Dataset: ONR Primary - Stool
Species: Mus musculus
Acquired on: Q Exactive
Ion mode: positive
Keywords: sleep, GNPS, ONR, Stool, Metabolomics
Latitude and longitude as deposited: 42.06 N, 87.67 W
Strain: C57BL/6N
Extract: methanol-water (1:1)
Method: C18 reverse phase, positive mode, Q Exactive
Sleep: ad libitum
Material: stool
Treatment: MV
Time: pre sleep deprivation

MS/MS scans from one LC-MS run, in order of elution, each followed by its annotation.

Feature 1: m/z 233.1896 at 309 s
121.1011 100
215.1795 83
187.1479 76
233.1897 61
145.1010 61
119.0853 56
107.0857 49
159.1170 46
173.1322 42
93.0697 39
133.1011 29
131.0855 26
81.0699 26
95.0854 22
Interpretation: Fragments: 215.1795 C16H23+, 121.1011 C9H13+. Composition C16H25O+; not identified further.

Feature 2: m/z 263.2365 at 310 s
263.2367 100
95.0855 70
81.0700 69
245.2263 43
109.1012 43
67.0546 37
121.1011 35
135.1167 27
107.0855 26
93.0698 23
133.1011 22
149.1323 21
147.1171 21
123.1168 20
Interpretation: Main product ions: 245.2263 C18H29+, 109.1012 C8H13+, 95.0855 C7H11+, 81.0700 C6H9+. Composition C18H31O+; not identified further. Class: Fatty Acyls.

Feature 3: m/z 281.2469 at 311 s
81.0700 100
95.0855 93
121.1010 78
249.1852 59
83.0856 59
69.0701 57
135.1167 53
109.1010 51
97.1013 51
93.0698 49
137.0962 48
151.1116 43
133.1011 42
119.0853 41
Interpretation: Peaks explained: 121.1010 C9H13+, 95.0855 C7H11+, 83.0856 C6H11+, 81.0700 C6H9+. Composition C18H33O2+; not identified further. Class: Fatty Acyls.

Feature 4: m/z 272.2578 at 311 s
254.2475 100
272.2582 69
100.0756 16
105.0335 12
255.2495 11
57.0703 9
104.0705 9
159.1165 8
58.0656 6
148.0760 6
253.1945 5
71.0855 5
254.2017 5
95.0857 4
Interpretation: Peaks explained: 254.2475 C16H32NO+, 104.0705 C4H10NO2+, 100.0756 C5H10NO+, 71.0855 C5H11+, 58.0656 C3H8N+, 57.0703 C4H9+. Likely formula C16H33NO2 ([M+H]+, ion C16H34NO2+).
Candidates for C16H33NO2 [M+H]+, with the chance of each: CCCCCCCCCCCCN1CCOC(O)C1 (in silico): 0.11 | not listed: 0.89

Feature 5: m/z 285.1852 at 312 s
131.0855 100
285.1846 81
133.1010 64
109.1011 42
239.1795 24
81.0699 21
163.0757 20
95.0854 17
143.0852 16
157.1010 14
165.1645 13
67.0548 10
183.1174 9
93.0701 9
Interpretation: Fragment formulas: 133.1010 C10H13+, 131.0855 C10H11+. Composition C19H25O2+; not identified further.

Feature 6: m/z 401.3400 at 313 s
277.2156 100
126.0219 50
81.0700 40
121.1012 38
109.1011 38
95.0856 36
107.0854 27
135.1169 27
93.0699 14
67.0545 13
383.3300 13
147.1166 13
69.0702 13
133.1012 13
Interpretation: Assigned ions: 277.2156 C18H29O2+, 121.1012 C9H13+, 81.0700 C6H9+. Composition C27H45O2+; not identified further.

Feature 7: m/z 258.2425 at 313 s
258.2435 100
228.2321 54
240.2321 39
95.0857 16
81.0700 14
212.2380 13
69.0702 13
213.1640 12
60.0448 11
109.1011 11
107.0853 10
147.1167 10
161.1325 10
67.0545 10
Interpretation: Assigned ions: 240.2321 C15H30NO+, 228.2321 C14H30NO+, 95.0857 C7H11+. Likely formula C15H31NO2 ([M+H]+, ion C15H32NO2+).

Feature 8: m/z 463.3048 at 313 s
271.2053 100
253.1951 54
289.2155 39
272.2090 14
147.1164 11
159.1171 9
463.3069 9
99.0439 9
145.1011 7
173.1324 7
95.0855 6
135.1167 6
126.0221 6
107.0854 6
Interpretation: Main product ions: 271.2053 C19H27O+, 253.1951 C19H25+. Likely formula C27H42O6 ([M+H]+, ion C27H43O6+). Class: Steroids and steroid derivatives.

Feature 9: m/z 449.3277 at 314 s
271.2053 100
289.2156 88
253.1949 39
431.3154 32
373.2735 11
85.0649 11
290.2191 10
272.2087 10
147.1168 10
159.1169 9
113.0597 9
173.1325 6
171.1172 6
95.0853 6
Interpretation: Assigned ions: 431.3154 C27H43O4+, 289.2156 C19H29O2+, 271.2053 C19H27O+. Likely formula C27H44O5 ([M+H]+, ion C27H45O5+). Class: Steroids and steroid derivatives.

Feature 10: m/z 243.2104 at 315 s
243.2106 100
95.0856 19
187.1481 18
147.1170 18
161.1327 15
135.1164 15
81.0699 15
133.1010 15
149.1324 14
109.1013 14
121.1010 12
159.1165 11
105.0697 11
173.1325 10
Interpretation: Assigned ions: 187.1481 C14H19+, 95.0856 C7H11+. Composition C18H27+; not identified further.

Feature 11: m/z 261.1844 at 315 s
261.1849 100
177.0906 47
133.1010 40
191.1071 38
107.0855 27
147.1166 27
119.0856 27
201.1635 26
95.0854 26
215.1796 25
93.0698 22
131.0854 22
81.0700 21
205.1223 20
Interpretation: Fragments: 191.1071 C12H15O2+, 177.0906 C11H13O2+, 133.1010 C10H13+, 107.0855 C8H11+. Composition C17H25O2+; not identified further.

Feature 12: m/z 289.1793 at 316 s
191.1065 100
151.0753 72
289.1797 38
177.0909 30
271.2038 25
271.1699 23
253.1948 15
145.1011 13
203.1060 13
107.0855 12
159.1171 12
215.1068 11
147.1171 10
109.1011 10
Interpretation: Fragments: 271.1699 C18H23O2+, 191.1065 C12H15O2+, 177.0909 C11H13O2+, 151.0753 C9H11O2+. Composition C18H25O3+; not identified further.

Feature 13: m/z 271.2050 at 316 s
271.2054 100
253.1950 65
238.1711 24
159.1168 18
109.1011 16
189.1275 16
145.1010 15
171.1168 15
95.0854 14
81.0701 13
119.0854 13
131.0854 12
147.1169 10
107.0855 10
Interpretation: Fragments: 253.1950 C19H25+, 159.1168 C12H15+. Composition C19H27O+; not identified further.

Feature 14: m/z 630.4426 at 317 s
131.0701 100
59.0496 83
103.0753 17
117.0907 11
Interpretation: Peaks explained: 131.0701 C6H11O3+, 103.0753 C5H11O2+, 59.0496 C3H7O+. Likely formula C30H60O12 ([M+NH4]+, ion C30H64NO12+).
Candidates for C30H60O12 [M+NH4]+, with the chance of each: CC(O)COC(C)COC(C)COC(C)COC(C)COC(C)COC(C)COC(C)COC(C)COC(C)C(=O)O (in silico): 0.11 | CC(O)COC(C)COC(C)COC(C)COC(C)COC(C)COC(C)COC(C)COC(C)COCCC(=O)O: 0.04 | not listed: 0.85

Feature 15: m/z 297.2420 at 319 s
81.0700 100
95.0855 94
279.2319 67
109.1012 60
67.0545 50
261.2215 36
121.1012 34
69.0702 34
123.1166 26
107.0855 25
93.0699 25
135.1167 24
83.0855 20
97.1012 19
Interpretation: Assigned ions: 279.2319 C18H31O2+, 261.2215 C18H29O+, 109.1012 C8H13+, 95.0855 C7H11+, 81.0700 C6H9+, 67.0545 C5H7+. Composition C18H33O3+; not identified further.

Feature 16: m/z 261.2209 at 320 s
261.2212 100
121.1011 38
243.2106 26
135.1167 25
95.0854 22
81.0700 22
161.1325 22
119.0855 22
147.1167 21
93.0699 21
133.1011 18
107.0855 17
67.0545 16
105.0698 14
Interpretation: Composition C18H29O+; not identified further. Class: Fatty Acyls.

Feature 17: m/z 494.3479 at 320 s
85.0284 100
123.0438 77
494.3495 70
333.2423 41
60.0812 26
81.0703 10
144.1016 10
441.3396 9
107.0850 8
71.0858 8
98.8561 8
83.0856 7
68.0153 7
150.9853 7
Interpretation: Peaks explained: 333.2423 C21H33O3+, 123.0438 C7H7O2+, 85.0284 C4H5O2+. [M+H]+ of CAR 21:4;O2, C28H47NO6 (rule-based lipid annotation).

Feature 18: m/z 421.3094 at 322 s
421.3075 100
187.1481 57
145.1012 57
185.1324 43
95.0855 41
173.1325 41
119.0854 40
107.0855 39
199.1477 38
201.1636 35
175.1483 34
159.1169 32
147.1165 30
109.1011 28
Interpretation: Assigned ions: 187.1481 C14H19+, 185.1324 C14H17+, 145.1012 C11H13+. Composition C29H41O2+; not identified further.

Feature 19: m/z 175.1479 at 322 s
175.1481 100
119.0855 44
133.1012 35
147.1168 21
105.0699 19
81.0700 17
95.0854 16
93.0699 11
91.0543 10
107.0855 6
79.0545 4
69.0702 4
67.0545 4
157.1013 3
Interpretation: Main product ions: 147.1168 C11H15+, 133.1012 C10H13+, 119.0855 C9H11+, 105.0699 C8H9+. Composition C13H19+; not identified further.
Candidates for C13H20O [M+H-H2O]+, with the chance of each: 2,5,5-trimethyl-1,3,6,7-tetrahydronaphthalen-2-ol, CC1(O)CC=C2C(=CCCC2(C)C)C1: 0.12 | CC1=CC2=CC(O)CC(C)(C)C2CC1 (in silico): 0.03 | not listed: 0.85

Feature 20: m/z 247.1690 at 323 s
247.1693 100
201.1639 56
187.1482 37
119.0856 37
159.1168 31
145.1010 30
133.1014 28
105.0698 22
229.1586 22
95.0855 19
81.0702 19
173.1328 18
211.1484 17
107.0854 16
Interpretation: Composition C16H23O2+; not identified further.

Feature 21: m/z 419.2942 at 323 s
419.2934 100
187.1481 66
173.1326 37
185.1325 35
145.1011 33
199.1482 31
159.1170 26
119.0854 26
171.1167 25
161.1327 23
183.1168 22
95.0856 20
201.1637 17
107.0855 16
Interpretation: Fragment formulas: 187.1481 C14H19+, 173.1326 C13H17+. Composition C29H39O2+; not identified further.

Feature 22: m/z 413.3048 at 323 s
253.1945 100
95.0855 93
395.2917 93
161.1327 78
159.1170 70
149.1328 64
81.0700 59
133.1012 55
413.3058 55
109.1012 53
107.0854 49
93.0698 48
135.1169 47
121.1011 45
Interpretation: Fragments: 253.1945 C19H25+, 95.0855 C7H11+. Composition C27H41O3+; not identified further.

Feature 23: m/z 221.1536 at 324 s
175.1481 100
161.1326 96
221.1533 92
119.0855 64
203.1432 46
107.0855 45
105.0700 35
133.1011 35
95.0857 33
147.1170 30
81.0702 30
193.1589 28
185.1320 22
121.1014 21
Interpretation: Fragments: 175.1481 C13H19+, 161.1326 C12H17+. Composition C14H21O2+; not identified further.

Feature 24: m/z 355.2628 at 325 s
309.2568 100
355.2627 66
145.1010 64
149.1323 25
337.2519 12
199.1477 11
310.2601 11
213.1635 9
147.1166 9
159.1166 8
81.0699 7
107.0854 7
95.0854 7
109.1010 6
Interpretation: Peaks explained: 309.2568 C23H33+, 145.1010 C11H13+. Composition C24H35O2+; not identified further. Class: Steroids and steroid derivatives. May be an in-source fragment.

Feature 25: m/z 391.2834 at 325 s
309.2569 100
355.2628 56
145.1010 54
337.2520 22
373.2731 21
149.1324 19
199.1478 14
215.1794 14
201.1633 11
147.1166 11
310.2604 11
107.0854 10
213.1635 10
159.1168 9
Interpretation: Fragment formulas: 355.2628 C24H35O2+, 309.2569 C23H33+. C24H38O4, seen as [M+H]+. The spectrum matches 12-Ketolithocholic acid, CC(CCC(=O)O)C1CCC2C3CCC4CC(O)CCC4(C)C3CC(=O)C12C (MSI level 2). Belongs to Lipids and lipid-like molecules / Steroids and steroid derivatives.

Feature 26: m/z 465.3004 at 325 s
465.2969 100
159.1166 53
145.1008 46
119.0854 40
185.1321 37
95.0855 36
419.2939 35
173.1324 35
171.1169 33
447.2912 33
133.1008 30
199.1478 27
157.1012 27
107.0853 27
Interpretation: Fragment formulas: 185.1321 C14H17+, 159.1166 C12H15+, 145.1008 C11H13+, 119.0854 C9H11+. Composition C30H41O4+; not identified further.

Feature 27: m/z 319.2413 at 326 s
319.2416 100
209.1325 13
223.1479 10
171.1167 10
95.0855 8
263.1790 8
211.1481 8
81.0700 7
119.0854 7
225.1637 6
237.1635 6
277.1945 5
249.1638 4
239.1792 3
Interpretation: Composition C24H31+; not identified further.

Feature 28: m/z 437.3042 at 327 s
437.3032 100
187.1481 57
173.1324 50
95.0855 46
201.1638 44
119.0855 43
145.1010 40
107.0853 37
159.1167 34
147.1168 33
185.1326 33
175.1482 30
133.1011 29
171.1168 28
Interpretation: Peaks explained: 201.1638 C15H21+, 187.1481 C14H19+, 173.1324 C13H17+, 145.1010 C11H13+, 119.0855 C9H11+, 95.0855 C7H11+. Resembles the [M+H-H2O]+ spectrum of enoxolone (CC1(C(=O)O)CCC2(C)CCC3(C)C(=CC(=O)C4C5(C)CCC(O)C(C)(C)C5CCC43C)C2C1, m/z 453.3363); the precursor differs by -CH4. Ion formula C29H41O3+. The scaffold is a hypothesis.

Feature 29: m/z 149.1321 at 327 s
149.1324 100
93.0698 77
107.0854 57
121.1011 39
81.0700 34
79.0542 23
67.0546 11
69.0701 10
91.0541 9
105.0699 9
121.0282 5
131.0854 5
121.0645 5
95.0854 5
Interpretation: Main product ions: 107.0854 C8H11+, 93.0698 C7H9+. Composition C11H17+; not identified further.

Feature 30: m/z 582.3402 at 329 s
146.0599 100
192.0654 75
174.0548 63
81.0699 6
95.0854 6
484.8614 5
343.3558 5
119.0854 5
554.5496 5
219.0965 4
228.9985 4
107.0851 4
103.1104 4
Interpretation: Likely formula C34H47NO7 ([M+H]+, ion C34H48NO7+). Class: Steroids and steroid derivatives.
Candidates for C34H47NO7 [M+H]+, with the chance of each: CC(CCC(=O)O)C1CCC2C3C(O)CC4CC(OC(=O)CC5C(=O)Nc6ccccc65)CCC4(C)C3CC(O)C12C (in silico): 0.17 | not listed: 0.83
